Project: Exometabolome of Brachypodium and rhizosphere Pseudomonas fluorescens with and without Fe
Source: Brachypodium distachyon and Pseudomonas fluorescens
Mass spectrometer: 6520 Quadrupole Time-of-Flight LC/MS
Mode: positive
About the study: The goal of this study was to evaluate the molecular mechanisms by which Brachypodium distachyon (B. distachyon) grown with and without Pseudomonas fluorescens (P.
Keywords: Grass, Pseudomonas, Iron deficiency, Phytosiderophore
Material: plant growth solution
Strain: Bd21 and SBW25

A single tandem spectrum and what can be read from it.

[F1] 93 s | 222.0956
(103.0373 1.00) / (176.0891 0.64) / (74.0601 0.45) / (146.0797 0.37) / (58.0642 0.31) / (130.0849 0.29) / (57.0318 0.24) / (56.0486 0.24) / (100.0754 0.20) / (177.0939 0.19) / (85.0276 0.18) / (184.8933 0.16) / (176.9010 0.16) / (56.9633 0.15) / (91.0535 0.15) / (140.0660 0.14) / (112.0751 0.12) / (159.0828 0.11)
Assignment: Ion formula C8H16NO6+; adduct and structure open.
Peak formulas, by exact mass: m/z 56.0486 C3H6N+ | m/z 58.0642 C3H8N+ | m/z 74.0601 C3H8NO+ | m/z 85.0276 C4H5O2+ | m/z 91.0535 C7H7+ | m/z 100.0754 C5H10NO+ | m/z 103.0373 C4H7O3+ | m/z 112.0751 C6H10NO+ | m/z 130.0849 C6H12NO2+ (C2H4O4 lost) | m/z 146.0797 C6H12NO3+ (C2H4O3 lost) | m/z 176.0891 C7H14NO4+ (CH2O2 lost)
